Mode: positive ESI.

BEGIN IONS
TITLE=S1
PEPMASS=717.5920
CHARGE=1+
125.0008 1
184.0730 46 C5H15NO4P+
699.5819 11 C40H80N2O5P+ (loss of H2O)
717.5915 100 C40H82N2O6P+ (precursor)
END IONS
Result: [M+H]+ of SM 35:1;O2, C40H81N2O6P (rule-based lipid annotation). Only the total of carbons and double bonds is known. Elutes at 5.8 min.

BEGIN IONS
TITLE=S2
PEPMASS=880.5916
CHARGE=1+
184.0733 10
490.3894 4 C30H52NO4+
603.5326 89
781.5482 2
793.5516 2
863.5689 14 C45H84O13P+ (loss of NH3)
880.5827 100
END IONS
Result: PI 36:2, C45H83O13P, [M+NH4]+; phosphatidylinositol by its class-specific fragments. Elutes at 5.8 min.

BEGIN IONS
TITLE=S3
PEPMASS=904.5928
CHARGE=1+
341.3051 6 C21H41O3+
627.5352 100 C41H71O4+
887.5610 16 C47H84O13P+ (loss of NH3)
904.5842 24 C47H87NO13P+ (precursor)
END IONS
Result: Likely formula C47H83O13P ([M+NH4]+, ion C47H87NO13P+). Estimated probability 0.99. Elutes at 5.8 min.

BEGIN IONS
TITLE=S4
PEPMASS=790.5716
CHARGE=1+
184.0739 59 C5H15NO4P+
369.3524 33 C27H45+
404.3906 18 C27H50NO+
585.4917 7 C38H65O4+
607.4722 96
619.4732 7 C34H68O7P+ (loss of C12H13N)
649.5334 18 C40H74O4P+ (loss of C6H7NO3)
703.5690 4
719.4593 6
731.4625 100
732.5485 5
778.5397 29
779.5331 8
781.5529 7
END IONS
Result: Level 3: PC O-38:7 | C46H80NO7P | [M+H]+. Elutes at 6.0 min.

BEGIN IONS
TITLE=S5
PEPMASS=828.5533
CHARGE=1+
146.9824 1 C2H5NaO4P+
623.5040 2
645.4878 18
769.4805 20 C43H71NaO8P+ (loss of C3H9N)
825.9081 1
828.5533 100 C46H80NNaO8P+ (precursor)
END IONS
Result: Likely formula C46H80NO8P ([M+Na]+, ion C46H80NNaO8P+). Estimated probability 0.92. Elutes at 6.0 min.

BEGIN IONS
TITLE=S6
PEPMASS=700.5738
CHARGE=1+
252.2696 3
264.2691 48 C18H34N+
282.2808 4 C18H36NO+
502.5003 12 C34H64NO+ (loss of C6H14O7)
504.5158 4
520.5104 42 C34H66NO2+ (loss of C6H12O6)
538.5222 6 C34H68NO3+ (loss of C6H10O5)
682.5618 100 C40H76NO7+ (loss of H2O)
700.5714 43 C40H78NO8+ (precursor)
END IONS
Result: Head-group and chain ions give hexosylceramide: HexCer 18:1;O2/16:0, C40H77NO8, [M+H]+. Elutes at 6.2 min.

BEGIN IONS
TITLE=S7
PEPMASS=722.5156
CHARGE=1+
81.0707 1
95.0925 1
129.0563 1
131.0870 1
184.0740 3 C5H15NO4P+
185.0745 1
186.0747 1
266.2860 2 C18H36N+
359.2583 28 C23H35O3+
364.2616 17 C18H39NO4P+
438.3025 1 C21H45NO6P+
482.2658 2 C25H41NO6P+
581.4905 10
704.4943 2
720.2125 1
722.5114 100 C41H73NO7P+ (precursor)
END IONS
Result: The ion is C41H73NO7P+. Likely class: Glycerophospholipids. Estimated probability 1.00. Elutes at 6.3 min.

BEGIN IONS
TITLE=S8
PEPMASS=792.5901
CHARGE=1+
184.0733 23 C5H15NO4P+
579.5408 1
623.5170 1
649.5159 2
650.5196 1
651.5291 11
721.4874 1
758.5719 11
759.5714 11
760.5791 2
782.5823 1
790.0582 1
792.5905 100 C46H83NO7P+ (precursor)
END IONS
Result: Lipid: PC O-38:6 (C46H82NO7P, [M+H]+). Elutes at 6.4 min.

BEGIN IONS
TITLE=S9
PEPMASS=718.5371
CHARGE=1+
184.0732 20 C5H15NO4P+
577.5217 100 C37H69O4+ (loss of C2H8NO4P)
END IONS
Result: The ion is C39H77NO8P+. Estimated probability 1.00. Elutes at 6.8 min.

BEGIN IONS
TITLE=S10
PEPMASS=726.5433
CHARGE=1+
184.0759 1
292.2992 1
305.2901 1
337.2740 37 C21H37O3+
339.2892 4 C21H39O3+
388.2582 2
390.2767 19 C20H41NO4P+
460.2839 2 C23H43NO6P+
464.3177 1
567.5093 1
583.6520 1
585.5227 27 C39H69O3+ (loss of C2H8NO4P)
708.5063 1
726.5446 100 C41H77NO7P+ (precursor)
END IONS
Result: Lipid PE O-36:4 (C41H76NO7P, [M+H]+); chains and positions are not fixed. Estimated probability 0.99. Elutes at 6.8 min.

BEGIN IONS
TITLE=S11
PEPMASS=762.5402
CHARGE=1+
125.0001 5 C2H6O4P+
184.0738 100 C5H15NO4P+
185.0769 43
186.0782 20
385.2743 2
760.1570 9
END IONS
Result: [M+H]+ of PC O-36:7, C44H76NO7P (rule-based lipid annotation). Elutes at 6.8 min.

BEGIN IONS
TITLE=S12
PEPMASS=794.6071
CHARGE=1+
125.0003 1
184.0736 23 C5H15NO4P+
651.5342 1
652.5393 2
653.5417 13
760.5859 1
792.0599 1
794.6035 100 C46H85NO7P+ (precursor)
END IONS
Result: Level 3: PC O-38:5 | C46H84NO7P | [M+H]+. Elutes at 6.8 min.

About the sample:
Organism or sample type: Mus musculus
Health: control
Enos background: +/+
Material: plasma
Genotype: db/m
Data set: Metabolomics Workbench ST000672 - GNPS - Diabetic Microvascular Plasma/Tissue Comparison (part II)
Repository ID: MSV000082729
